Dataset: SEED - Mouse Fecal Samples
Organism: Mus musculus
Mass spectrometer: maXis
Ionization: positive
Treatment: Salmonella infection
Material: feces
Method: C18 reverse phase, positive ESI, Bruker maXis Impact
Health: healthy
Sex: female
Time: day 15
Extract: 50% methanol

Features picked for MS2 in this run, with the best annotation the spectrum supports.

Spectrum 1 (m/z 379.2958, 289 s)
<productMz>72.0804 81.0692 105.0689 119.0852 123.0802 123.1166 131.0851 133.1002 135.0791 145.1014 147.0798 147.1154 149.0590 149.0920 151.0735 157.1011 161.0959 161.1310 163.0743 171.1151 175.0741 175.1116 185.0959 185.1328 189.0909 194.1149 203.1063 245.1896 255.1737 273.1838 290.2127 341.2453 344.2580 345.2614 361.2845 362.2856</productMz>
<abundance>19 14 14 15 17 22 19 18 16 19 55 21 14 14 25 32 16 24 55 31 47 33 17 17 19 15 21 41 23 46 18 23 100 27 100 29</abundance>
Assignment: Tentative composition C22H39N2O3+. (p = 0.54).
Peaks:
  361.2845 = C22H37N2O2+
  344.2580 = C22H34NO2+
  245.1896 = C17H25O+
  203.1063 = C13H15O2+
  189.0909 = C12H13O2+
  185.0959 = C13H13O+
  175.1116 = C12H15O+
  175.0741 = C11H11O2+
  171.1151 = C13H15+
  163.0743 = C10H11O2+
  161.1310 = C12H17+
  161.0959 = C11H13O+
  157.1011 = C12H13+
  149.0920 = C5H13N2O3+
  149.0590 = C9H9O2+
  147.1154 = C11H15+
  147.0798 = C10H11O+
  145.1014 = C11H13+
  135.0791 = C9H11O+
  133.1002 = C10H13+
  131.0851 = C10H11+
  123.1166 = C9H15+
  123.0802 = C8H11O+
  119.0852 = C9H11+
  105.0689 = C8H9+
  81.0692 = C6H9+
  72.0804 = C4H10N+

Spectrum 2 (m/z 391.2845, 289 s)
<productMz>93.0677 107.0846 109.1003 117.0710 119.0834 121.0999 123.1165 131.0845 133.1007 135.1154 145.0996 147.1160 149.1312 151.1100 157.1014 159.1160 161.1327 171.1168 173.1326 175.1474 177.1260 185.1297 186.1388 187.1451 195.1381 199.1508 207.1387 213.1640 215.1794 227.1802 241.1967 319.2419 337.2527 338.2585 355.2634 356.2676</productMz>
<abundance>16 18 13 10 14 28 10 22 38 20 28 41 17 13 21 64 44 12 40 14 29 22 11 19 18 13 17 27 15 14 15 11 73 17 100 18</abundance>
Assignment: C24H39O4+; most likely C24H38O4 as [M+H]+. No structure assigned. (p = 0.80).
Ranked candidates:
  CC(CCC(=O)O)C1CCC2C3CC(=O)C4CC(O)CCC4(C)C3CCC12C as [M+H]+, p=16%
  3beta,7beta-Dihydroxychol-5-en-24-oic Acid, CC(CCC(=O)O)C1CCC2C3C(O)C=C4CC(O)CCC4(C)C3CCC12C as [M+H]+, p=6%
  Muricholic acid, CC(CCC(=O)O)C1CCC2C3C(O)C(O)C4CC(O)CCC4(C)C3CCC12C as [M+H-H2O]+, p=4%
  12alpha-hydroxy-3-oxo-5beta-cholan-24-oate, CC(CCC(=O)O)C1CCC2C3CCC4CC(=O)CCC4(C)C3CC(O)C12C as [M+H]+, p=4%
  other, p=70%
Peaks:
  355.2634 = C24H35O2+
  337.2527 = C24H33O+
  319.2419 = C24H31+
  215.1794 = C16H23+
  213.1640 = C16H21+
  195.1381 = C12H19O2+
  186.1388 = C14H18+•
  177.1260 = C12H17O+
  175.1474 = C13H19+
  173.1326 = C13H17+
  171.1168 = C13H15+
  159.1160 = C12H15+
  151.1100 = C10H15O+
  149.1312 = C11H17+
  147.1160 = C11H15+
  145.0996 = C11H13+
  135.1154 = C10H15+
  133.1007 = C10H13+
  131.0845 = C10H11+
  123.1165 = C9H15+
  121.0999 = C9H13+
  109.1003 = C8H13+
  107.0846 = C8H11+

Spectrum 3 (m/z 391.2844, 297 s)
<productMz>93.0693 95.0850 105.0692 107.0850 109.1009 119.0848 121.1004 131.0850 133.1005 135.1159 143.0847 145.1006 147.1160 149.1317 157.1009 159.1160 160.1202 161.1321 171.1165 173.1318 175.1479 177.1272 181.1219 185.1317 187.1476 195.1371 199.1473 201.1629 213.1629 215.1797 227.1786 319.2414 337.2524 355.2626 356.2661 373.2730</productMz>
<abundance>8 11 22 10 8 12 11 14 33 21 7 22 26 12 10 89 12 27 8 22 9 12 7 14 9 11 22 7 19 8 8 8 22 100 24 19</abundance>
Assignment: Ion formula C24H39O4+; adduct and structure open. Likely class: Steroids and steroid derivatives. (p = 1.00).
Peaks:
  373.2730 = C24H37O3+
  355.2626 = C24H35O2+
  337.2524 = C24H33O+
  319.2414 = C24H31+
  227.1786 = C17H23+
  213.1629 = C16H21+
  201.1629 = C15H21+
  199.1473 = C15H19+
  195.1371 = C12H19O2+
  187.1476 = C14H19+
  185.1317 = C14H17+
  181.1219 = C11H17O2+
  177.1272 = C12H17O+
  175.1479 = C13H19+
  173.1318 = C13H17+
  171.1165 = C13H15+
  161.1321 = C12H17+
  159.1160 = C12H15+
  157.1009 = C12H13+
  149.1317 = C11H17+
  147.1160 = C11H15+
  145.1006 = C11H13+
  143.0847 = C11H11+
  135.1159 = C10H15+
  133.1005 = C10H13+
  131.0850 = C10H11+
  121.1004 = C9H13+
  119.0848 = C9H11+
  109.1009 = C8H13+
  107.0850 = C8H11+
  105.0692 = C8H9+
  95.0850 = C7H11+
  93.0693 = C7H9+

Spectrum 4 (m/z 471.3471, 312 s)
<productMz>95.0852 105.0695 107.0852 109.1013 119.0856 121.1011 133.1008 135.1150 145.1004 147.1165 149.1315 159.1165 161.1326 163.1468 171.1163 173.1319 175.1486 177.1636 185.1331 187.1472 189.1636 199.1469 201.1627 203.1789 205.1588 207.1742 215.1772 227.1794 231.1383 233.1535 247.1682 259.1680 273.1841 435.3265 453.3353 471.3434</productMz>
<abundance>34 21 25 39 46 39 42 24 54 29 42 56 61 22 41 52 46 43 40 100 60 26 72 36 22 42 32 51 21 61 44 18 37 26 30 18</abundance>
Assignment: C30H47O4+; most likely C30H46O4 as [M+H]+. No structure assigned. (p = 0.93).
Peaks:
  471.3434 = C30H47O4+ precursor
  453.3353 = C30H45O3+
  273.1841 = C18H25O2+
  259.1680 = C17H23O2+
  247.1682 = C16H23O2+
  233.1535 = C15H21O2+
  227.1794 = C17H23+
  207.1742 = C14H23O+
  205.1588 = C14H21O+
  203.1789 = C15H23+
  201.1627 = C15H21+
  199.1469 = C15H19+
  189.1636 = C14H21+
  187.1472 = C14H19+
  177.1636 = C13H21+
  173.1319 = C13H17+
  171.1163 = C13H15+
  163.1468 = C12H19+
  161.1326 = C12H17+
  159.1165 = C12H15+
  149.1315 = C11H17+
  147.1165 = C11H15+
  145.1004 = C11H13+
  133.1008 = C10H13+
  121.1011 = C9H13+
  119.0856 = C9H11+
  109.1013 = C8H13+
  107.0852 = C8H11+
  105.0695 = C8H9+
  95.0852 = C7H11+

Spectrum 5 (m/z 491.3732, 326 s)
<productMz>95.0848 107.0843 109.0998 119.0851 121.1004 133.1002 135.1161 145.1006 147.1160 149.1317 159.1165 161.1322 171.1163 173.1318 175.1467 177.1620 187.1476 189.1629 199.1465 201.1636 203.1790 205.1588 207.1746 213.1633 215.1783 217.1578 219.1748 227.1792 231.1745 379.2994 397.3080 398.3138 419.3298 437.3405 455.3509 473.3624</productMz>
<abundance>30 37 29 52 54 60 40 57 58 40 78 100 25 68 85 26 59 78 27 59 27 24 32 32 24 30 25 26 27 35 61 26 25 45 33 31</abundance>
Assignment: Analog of Bridgesigenin A (CC1(CO)CC2C3=CCC4C5(C)CCC(O)C(C)(C)C5CCC4(C)C3(C)C3CC2(CC1O)C(=O)O3); mass difference +4.0313, +H4. That gives C30H50O5 ([M+H]+). The scaffold is a hypothesis.
Peaks:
  231.1745 = C16H23O+
  227.1792 = C17H23+
  217.1578 = C15H21O+
  213.1633 = C16H21+
  205.1588 = C14H21O+
  203.1790 = C15H23+
  201.1636 = C15H21+
  199.1465 = C15H19+
  189.1629 = C14H21+
  187.1476 = C14H19+
  177.1620 = C13H21+
  175.1467 = C13H19+
  173.1318 = C13H17+
  171.1163 = C13H15+
  161.1322 = C12H17+
  159.1165 = C12H15+
  149.1317 = C11H17+
  147.1160 = C11H15+
  145.1006 = C11H13+
  135.1161 = C10H15+
  133.1002 = C10H13+
  121.1004 = C9H13+
  119.0851 = C9H11+
  109.0998 = C8H13+
  107.0843 = C8H11+

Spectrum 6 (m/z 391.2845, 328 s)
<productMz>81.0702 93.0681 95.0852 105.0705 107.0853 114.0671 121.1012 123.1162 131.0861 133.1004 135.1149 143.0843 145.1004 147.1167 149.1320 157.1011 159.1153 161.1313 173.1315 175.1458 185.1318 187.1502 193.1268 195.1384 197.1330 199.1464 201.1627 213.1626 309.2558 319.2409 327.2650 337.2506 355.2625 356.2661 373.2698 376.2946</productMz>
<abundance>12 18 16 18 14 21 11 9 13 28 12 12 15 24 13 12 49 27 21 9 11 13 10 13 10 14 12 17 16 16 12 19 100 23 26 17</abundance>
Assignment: Ion formula C24H39O4+; adduct and structure open. (p = 1.00).
Peaks:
  373.2698 = C24H37O3+
  355.2625 = C24H35O2+
  337.2506 = C24H33O+
  327.2650 = C23H35O+
  319.2409 = C24H31+
  309.2558 = C23H33+
  213.1626 = C16H21+
  201.1627 = C15H21+
  199.1464 = C15H19+
  185.1318 = C14H17+
  173.1315 = C13H17+
  161.1313 = C12H17+
  159.1153 = C12H15+
  157.1011 = C12H13+
  149.1320 = C11H17+
  147.1167 = C11H15+
  145.1004 = C11H13+
  143.0843 = C11H11+
  133.1004 = C10H13+
  123.1162 = C9H15+
  121.1012 = C9H13+
  107.0853 = C8H11+
  95.0852 = C7H11+
  81.0702 = C6H9+

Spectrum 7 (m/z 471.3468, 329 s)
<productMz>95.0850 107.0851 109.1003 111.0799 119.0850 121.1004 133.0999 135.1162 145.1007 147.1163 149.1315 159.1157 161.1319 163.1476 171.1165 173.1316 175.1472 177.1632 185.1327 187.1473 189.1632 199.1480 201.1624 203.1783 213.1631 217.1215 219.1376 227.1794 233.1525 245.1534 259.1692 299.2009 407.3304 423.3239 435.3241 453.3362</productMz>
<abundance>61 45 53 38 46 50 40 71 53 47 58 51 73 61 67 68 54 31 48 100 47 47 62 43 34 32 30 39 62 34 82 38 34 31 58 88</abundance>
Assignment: Ion formula C30H47O4+; adduct and structure open. (p = 1.00).
Peaks:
  453.3362 = C30H45O3+
  435.3241 = C30H43O2+
  423.3239 = C29H43O2+
  407.3304 = C29H43O+
  259.1692 = C17H23O2+
  245.1534 = C16H21O2+
  233.1525 = C15H21O2+
  227.1794 = C17H23+
  219.1376 = C14H19O2+
  217.1215 = C14H17O2+
  213.1631 = C16H21+
  203.1783 = C15H23+
  201.1624 = C15H21+
  199.1480 = C15H19+
  189.1632 = C14H21+
  187.1473 = C14H19+
  177.1632 = C13H21+
  175.1472 = C13H19+
  173.1316 = C13H17+
  171.1165 = C13H15+
  163.1476 = C12H19+
  161.1319 = C12H17+
  159.1157 = C12H15+
  149.1315 = C11H17+
  147.1163 = C11H15+
  145.1007 = C11H13+
  135.1162 = C10H15+
  133.0999 = C10H13+
  121.1004 = C9H13+
  119.0850 = C9H11+
  111.0799 = C7H11O+
  109.1003 = C8H13+
  107.0851 = C8H11+
  95.0850 = C7H11+

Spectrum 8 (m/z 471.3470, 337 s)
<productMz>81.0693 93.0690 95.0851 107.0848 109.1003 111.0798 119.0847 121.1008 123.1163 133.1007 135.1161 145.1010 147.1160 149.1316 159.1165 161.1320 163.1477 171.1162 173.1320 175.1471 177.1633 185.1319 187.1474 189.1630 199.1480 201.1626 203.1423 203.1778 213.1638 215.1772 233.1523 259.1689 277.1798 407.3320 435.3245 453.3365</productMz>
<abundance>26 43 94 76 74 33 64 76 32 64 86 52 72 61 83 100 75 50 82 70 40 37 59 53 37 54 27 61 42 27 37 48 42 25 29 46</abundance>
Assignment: C30H47O4+; most likely C30H46O4 as [M+H]+. No structure assigned. (p = 0.78).
Peaks:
  453.3365 = C30H45O3+
  435.3245 = C30H43O2+
  277.1798 = C17H25O3+
  259.1689 = C17H23O2+
  233.1523 = C15H21O2+
  213.1638 = C16H21+
  203.1778 = C15H23+
  203.1423 = C14H19O+
  201.1626 = C15H21+
  199.1480 = C15H19+
  189.1630 = C14H21+
  187.1474 = C14H19+
  185.1319 = C14H17+
  177.1633 = C13H21+
  175.1471 = C13H19+
  173.1320 = C13H17+
  171.1162 = C13H15+
  163.1477 = C12H19+
  161.1320 = C12H17+
  159.1165 = C12H15+
  149.1316 = C11H17+
  147.1160 = C11H15+
  145.1010 = C11H13+
  135.1161 = C10H15+
  133.1007 = C10H13+
  123.1163 = C9H15+
  121.1008 = C9H13+
  119.0847 = C9H11+
  111.0798 = C7H11O+
  109.1003 = C8H13+
  107.0848 = C8H11+
  95.0851 = C7H11+
  93.0690 = C7H9+
  81.0693 = C6H9+

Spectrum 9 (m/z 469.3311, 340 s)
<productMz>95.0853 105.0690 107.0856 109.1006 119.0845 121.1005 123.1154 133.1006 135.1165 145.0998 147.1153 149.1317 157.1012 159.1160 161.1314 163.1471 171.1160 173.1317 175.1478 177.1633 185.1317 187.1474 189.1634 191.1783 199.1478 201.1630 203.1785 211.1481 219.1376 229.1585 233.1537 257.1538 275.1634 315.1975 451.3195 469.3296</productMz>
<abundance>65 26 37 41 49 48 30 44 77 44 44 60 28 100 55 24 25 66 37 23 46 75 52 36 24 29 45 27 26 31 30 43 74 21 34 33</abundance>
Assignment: Level 3: related to the [M+H-H2O]+ ion of Maslinic acid, CC1(C)CCC2(C(=O)O)CCC3(C)C(=CCC4C5(C)CC(O)C(O)C(C)(C)C5CCC43C)C2C1, with +O -H2 (+13.9793 Da). Ion formula C30H45O4+. Most simply CH2 oxidized to a carbonyl, position undetermined. The link is tentative.
Peaks:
  469.3296 = C30H45O4+ precursor
  451.3195 = C30H43O3+
  275.1634 = C17H23O3+
  229.1585 = C16H21O+
  203.1785 = C15H23+
  201.1630 = C15H21+
  199.1478 = C15H19+
  191.1783 = C14H23+
  189.1634 = C14H21+
  187.1474 = C14H19+
  185.1317 = C14H17+
  175.1478 = C13H19+
  173.1317 = C13H17+
  171.1160 = C13H15+
  163.1471 = C12H19+
  161.1314 = C12H17+
  159.1160 = C12H15+
  157.1012 = C12H13+
  149.1317 = C11H17+
  147.1153 = C11H15+
  145.0998 = C11H13+
  135.1165 = C10H15+
  133.1006 = C10H13+
  123.1154 = C9H15+
  121.1005 = C9H13+
  119.0845 = C9H11+
  109.1006 = C8H13+
  107.0856 = C8H11+
  105.0690 = C8H9+
  95.0853 = C7H11+

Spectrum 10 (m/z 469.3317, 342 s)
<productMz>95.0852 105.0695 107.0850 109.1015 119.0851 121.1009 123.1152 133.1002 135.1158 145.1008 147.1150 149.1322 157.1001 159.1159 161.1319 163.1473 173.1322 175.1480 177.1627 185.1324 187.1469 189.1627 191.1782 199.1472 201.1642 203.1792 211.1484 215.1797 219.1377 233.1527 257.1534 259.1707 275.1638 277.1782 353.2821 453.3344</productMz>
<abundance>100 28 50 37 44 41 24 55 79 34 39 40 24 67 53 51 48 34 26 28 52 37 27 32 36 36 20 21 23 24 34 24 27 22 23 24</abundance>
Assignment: Ion formula C30H45O4+; adduct and structure open. Likely class: Prenol lipids. (p = 1.00).
Peaks:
  353.2821 = C25H37O+
  277.1782 = C17H25O3+
  275.1638 = C17H23O3+
  257.1534 = C17H21O2+
  233.1527 = C15H21O2+
  219.1377 = C14H19O2+
  203.1792 = C15H23+
  199.1472 = C15H19+
  191.1782 = C14H23+
  189.1627 = C14H21+
  187.1469 = C14H19+
  185.1324 = C14H17+
  177.1627 = C13H21+
  175.1480 = C13H19+
  173.1322 = C13H17+
  163.1473 = C12H19+
  161.1319 = C12H17+
  159.1159 = C12H15+
  157.1001 = C12H13+
  149.1322 = C11H17+
  145.1008 = C11H13+
  135.1158 = C10H15+
  133.1002 = C10H13+
  121.1009 = C9H13+
  119.0851 = C9H11+
  109.1015 = C8H13+
  107.0850 = C8H11+
  105.0695 = C8H9+
  95.0852 = C7H11+

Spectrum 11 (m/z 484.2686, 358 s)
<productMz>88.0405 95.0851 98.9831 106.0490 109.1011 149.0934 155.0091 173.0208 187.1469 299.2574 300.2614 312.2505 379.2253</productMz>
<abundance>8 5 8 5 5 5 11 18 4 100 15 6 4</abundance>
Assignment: Ion formula C21H43NO9P+; adduct and structure open. (p = 1.00).
Peaks:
  312.2505 = C18H34NO3+
  299.2574 = C18H35O3+
  187.1469 = C14H19+
  173.0208 = C3H10O6P+
  155.0091 = C3H8O5P+
  109.1011 = C8H13+
  106.0490 = C3H8NO3+
  98.9831 = H4O4P+
  95.0851 = C7H11+

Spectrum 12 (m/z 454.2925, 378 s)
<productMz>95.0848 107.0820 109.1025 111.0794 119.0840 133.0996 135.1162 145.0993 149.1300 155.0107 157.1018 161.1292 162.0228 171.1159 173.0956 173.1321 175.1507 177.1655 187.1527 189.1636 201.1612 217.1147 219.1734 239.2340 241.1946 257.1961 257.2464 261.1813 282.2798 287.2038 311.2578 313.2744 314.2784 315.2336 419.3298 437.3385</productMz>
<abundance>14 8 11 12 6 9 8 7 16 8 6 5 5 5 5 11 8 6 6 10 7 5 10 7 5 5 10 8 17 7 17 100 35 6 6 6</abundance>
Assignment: [M+H]+ of LPE 16:0, C21H44NO7P (rule-based lipid annotation).
Peaks:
  311.2578 = C19H35O3+
  257.2464 = C16H33O2+
  241.1946 = C18H25+
  219.1734 = C15H23O+
  189.1636 = C14H21+
  173.1321 = C13H17+
  173.0956 = C12H13O+
  171.1159 = C13H15+
  135.1162 = C10H15+
  133.0996 = C10H13+
  119.0840 = C9H11+
  111.0794 = C7H11O+
  95.0848 = C7H11+

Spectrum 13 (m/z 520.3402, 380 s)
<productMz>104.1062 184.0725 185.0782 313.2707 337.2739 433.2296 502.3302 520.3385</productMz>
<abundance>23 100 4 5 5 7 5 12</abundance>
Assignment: Level 3: LPC 18:2 | C26H50NO7P | [M+H]+.
Peaks:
  520.3385 = C26H51NO7P+ precursor
  337.2739 = C21H37O3+
  313.2707 = C19H37O3+
  184.0725 = C5H15NO4P+
  104.1062 = C5H14NO+

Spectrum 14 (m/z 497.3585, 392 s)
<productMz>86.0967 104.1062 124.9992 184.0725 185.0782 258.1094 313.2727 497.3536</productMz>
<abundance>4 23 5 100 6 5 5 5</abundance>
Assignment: No annotation.

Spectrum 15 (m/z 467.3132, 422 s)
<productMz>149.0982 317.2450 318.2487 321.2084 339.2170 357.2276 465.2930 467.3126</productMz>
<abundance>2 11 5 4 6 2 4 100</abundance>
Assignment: Not annotated.

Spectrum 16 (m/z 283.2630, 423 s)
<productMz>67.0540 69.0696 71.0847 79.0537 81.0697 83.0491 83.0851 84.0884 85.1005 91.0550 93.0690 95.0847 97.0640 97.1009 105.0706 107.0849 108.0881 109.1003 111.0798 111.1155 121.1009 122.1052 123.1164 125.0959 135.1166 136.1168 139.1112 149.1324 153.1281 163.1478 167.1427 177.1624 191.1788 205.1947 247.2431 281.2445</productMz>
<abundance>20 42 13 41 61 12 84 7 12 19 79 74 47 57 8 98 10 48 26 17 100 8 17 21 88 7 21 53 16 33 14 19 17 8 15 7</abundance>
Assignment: C18H35O2+; most likely C18H34O2 as [M+H]+. No structure assigned. Likely class: Fatty Acyls. (p = 0.86).
Peaks:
  205.1947 = C15H25+
  167.1427 = C11H19O+
  149.1324 = C11H17+
  139.1112 = C9H15O+
  135.1166 = C10H15+
  125.0959 = C8H13O+
  123.1164 = C9H15+
  121.1009 = C9H13+
  111.1155 = C8H15+
  111.0798 = C7H11O+
  109.1003 = C8H13+
  107.0849 = C8H11+
  97.1009 = C7H13+
  97.0640 = C6H9O+
  95.0847 = C7H11+
  93.0690 = C7H9+
  85.1005 = C6H13+
  83.0851 = C6H11+
  83.0491 = C5H7O+
  81.0697 = C6H9+
  79.0537 = C6H7+
  71.0847 = C5H11+
  69.0696 = C5H9+
  67.0540 = C5H7+

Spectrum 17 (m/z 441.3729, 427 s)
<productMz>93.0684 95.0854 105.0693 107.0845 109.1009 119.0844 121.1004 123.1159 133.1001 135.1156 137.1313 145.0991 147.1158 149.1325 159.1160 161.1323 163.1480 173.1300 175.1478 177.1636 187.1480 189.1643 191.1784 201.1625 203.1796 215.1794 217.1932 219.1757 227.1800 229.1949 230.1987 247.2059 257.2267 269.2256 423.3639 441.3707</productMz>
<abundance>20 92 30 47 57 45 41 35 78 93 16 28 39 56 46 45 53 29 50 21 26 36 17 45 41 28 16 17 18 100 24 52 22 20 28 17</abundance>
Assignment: Ion formula C30H49O2+; adduct and structure open. (p = 1.00).
Peaks:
  441.3707 = C30H49O2+ precursor
  269.2256 = C20H29+
  229.1949 = C17H25+
  217.1932 = C16H25+
  215.1794 = C16H23+
  203.1796 = C15H23+
  201.1625 = C15H21+
  191.1784 = C14H23+
  187.1480 = C14H19+
  177.1636 = C13H21+
  175.1478 = C13H19+
  163.1480 = C12H19+
  161.1323 = C12H17+
  159.1160 = C12H15+
  149.1325 = C11H17+
  147.1158 = C11H15+
  137.1313 = C10H17+
  135.1156 = C10H15+
  133.1001 = C10H13+
  123.1159 = C9H15+
  121.1004 = C9H13+
  119.0844 = C9H11+
  109.1009 = C8H13+
  107.0845 = C8H11+
  105.0693 = C8H9+
  95.0854 = C7H11+
  93.0684 = C7H9+

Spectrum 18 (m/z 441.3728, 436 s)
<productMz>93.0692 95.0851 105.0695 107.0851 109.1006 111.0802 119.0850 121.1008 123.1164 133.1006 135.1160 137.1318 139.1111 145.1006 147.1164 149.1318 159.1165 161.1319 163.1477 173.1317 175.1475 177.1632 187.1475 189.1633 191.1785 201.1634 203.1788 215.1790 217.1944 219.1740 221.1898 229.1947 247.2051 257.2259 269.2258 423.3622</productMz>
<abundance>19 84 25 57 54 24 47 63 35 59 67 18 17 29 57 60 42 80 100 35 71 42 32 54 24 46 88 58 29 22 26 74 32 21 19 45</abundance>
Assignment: [M+H]+ of Soyaspongenol C (C30H48O2); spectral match. CC1(C)C=CC2(C)CCC3(C)C(=CCC4C5(C)CCC(O)C(C)(CO)C5CCC43C)C2C1 No standard was run, so an isomer is possible.
Peaks:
  423.3622 = C30H47O+
  269.2258 = C20H29+
  257.2259 = C19H29+
  247.2051 = C17H27O+
  229.1947 = C17H25+
  221.1898 = C15H25O+
  219.1740 = C15H23O+
  217.1944 = C16H25+
  215.1790 = C16H23+
  203.1788 = C15H23+
  201.1634 = C15H21+
  191.1785 = C14H23+
  189.1633 = C14H21+
  187.1475 = C14H19+
  177.1632 = C13H21+
  175.1475 = C13H19+
  173.1317 = C13H17+
  163.1477 = C12H19+
  161.1319 = C12H17+
  159.1165 = C12H15+
  149.1318 = C11H17+
  147.1164 = C11H15+
  145.1006 = C11H13+
  137.1318 = C10H17+
  135.1160 = C10H15+
  133.1006 = C10H13+
  123.1164 = C9H15+
  121.1008 = C9H13+
  119.0850 = C9H11+
  111.0802 = C7H11O+
  109.1006 = C8H13+
  107.0851 = C8H11+
  105.0695 = C8H9+
  95.0851 = C7H11+
  93.0692 = C7H9+
